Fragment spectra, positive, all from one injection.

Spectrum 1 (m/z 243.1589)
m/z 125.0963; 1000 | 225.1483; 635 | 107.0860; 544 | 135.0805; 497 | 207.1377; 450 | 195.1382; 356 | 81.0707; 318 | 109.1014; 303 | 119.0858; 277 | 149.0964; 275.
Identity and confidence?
Likely formula C13H22O4 ([M+H]+, ion C13H23O4+). CE 27.5.
Peaks: 81.0707 C6H9+; 107.0860 C8H11+; 109.1014 C8H13+; 119.0858 C9H11+; 125.0963 C8H13O+; 149.0964 C10H13O+ (C3H10O3 lost); 195.1382 C12H19O2+ (CH4O2 lost); 207.1377 C13H19O2+ (2 H2O lost); 225.1483 C13H21O3+ (H2O lost)

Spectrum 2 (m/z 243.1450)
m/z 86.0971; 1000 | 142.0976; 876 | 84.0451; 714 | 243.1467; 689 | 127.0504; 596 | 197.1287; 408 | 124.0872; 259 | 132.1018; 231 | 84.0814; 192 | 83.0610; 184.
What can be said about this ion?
Ion formula probably C10H19N4O3+. CE 27.5.
Peaks: 83.0610 C4H7N2+; 84.0451 C4H6NO+; 84.0814 C5H10N+; 86.0971 C5H12N+; 124.0872 C6H10N3+; 127.0504 C5H7N2O2+; 132.1018 C6H14NO2+; 142.0976 C6H12N3O+; 243.1467 C10H19N4O3+ (precursor)

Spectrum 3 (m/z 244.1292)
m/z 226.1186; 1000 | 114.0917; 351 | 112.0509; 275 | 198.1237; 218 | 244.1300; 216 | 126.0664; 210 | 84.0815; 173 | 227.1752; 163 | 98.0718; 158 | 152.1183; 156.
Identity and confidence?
Composition C10H18N3O4+; not identified further. CE 27.5.
Peaks: 84.0815 C5H10N+; 98.0718 C4H8N3+; 112.0509 C4H6N3O+; 114.0917 C6H12NO+; 126.0664 C5H8N3O+; 152.1183 C8H14N3+ (C2H4O4 lost); 198.1237 C9H16N3O2+ (CH2O2 lost); 226.1186 C10H16N3O3+ (H2O lost); 244.1300 C10H18N3O4+ (precursor)

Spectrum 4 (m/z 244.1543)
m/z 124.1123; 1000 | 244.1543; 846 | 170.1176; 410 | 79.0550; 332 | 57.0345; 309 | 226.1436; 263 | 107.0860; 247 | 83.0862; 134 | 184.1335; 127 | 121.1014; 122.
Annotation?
Composition C12H22NO4+; not identified further. CE 27.5.
Peaks: 57.0345 C3H5O+; 79.0550 C6H7+; 83.0862 C6H11+; 107.0860 C8H11+; 121.1014 C9H13+; 124.1123 C8H14N+; 170.1176 C9H16NO2+ (C3H6O2 lost); 184.1335 C10H18NO2+ (C2H4O2 lost); 226.1436 C12H20NO3+ (H2O lost); 244.1543 C12H22NO4+ (precursor)

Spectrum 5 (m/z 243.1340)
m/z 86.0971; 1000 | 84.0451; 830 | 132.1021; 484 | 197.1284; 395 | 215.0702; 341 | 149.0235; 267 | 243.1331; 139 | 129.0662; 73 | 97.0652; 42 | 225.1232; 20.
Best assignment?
Level 3: related to the [M+H]+ ion of Pyroglutamylvaline, CC(C)C(NC(=O)C1CCC(=O)N1)C(=O)O, with +CH2 (+14.0157 Da). So [M+H]+ of C11H18N2O4. The link is tentative. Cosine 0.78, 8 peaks. CE 27.5.
Peaks: 84.0451 C4H6NO+; 86.0971 C5H12N+; 129.0662 C5H9N2O2+; 132.1021 C6H14NO2+; 197.1284 C10H17N2O2+ (CH2O2 lost); 225.1232 C11H17N2O3+ (H2O lost); 243.1331 C11H19N2O4+ (precursor)

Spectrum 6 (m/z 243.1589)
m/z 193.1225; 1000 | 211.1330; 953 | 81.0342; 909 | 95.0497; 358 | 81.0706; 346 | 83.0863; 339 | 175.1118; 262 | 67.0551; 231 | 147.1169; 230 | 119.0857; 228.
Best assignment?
Likely formula C13H22O4 ([M+H]+, ion C13H23O4+). CE 27.5.
Peaks: 67.0551 C5H7+; 81.0342 C5H5O+; 81.0706 C6H9+; 83.0863 C6H11+; 95.0497 C6H7O+; 119.0857 C9H11+; 147.1169 C11H15+ (C2H8O4 lost); 175.1118 C12H15O+ (CH8O3 lost); 193.1225 C12H17O2+ (CH6O2 lost); 211.1330 C12H19O3+ (CH4O lost)

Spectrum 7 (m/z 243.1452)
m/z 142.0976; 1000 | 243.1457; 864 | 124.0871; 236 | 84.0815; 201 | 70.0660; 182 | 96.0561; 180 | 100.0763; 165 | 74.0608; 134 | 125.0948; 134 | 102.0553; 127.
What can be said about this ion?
Likely formula C10H18N4O3 ([M+H]+, ion C10H19N4O3+). CE 27.5.
Peaks: 70.0660 C4H8N+; 74.0608 C3H8NO+; 84.0815 C5H10N+; 96.0561 C4H6N3+; 100.0763 C5H10NO+; 102.0553 C4H8NO2+; 124.0871 C6H10N3+; 142.0976 C6H12N3O+; 243.1457 C10H19N4O3+ (precursor)

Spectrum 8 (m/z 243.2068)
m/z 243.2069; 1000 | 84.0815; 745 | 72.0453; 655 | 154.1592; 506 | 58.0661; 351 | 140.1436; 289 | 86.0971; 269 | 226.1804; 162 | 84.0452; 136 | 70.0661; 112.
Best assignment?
Composition C13H27N2O2+; not identified further. CE 27.5.
Peaks: 58.0661 C3H8N+; 70.0661 C4H8N+; 72.0453 C3H6NO+; 84.0452 C4H6NO+; 84.0815 C5H10N+; 86.0971 C5H12N+; 140.1436 C9H18N+; 154.1592 C10H20N+ (C3H7NO2 lost); 226.1804 C13H24NO2+ (NH3 lost); 243.2069 C13H27N2O2+ (precursor)

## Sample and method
Organism listed for the study: Astragalus membranaceus
Acquired on: Q Exactive
Dataset: Reference metabolome of Astragalus membranaceus, several tissues, redundant spectra removed
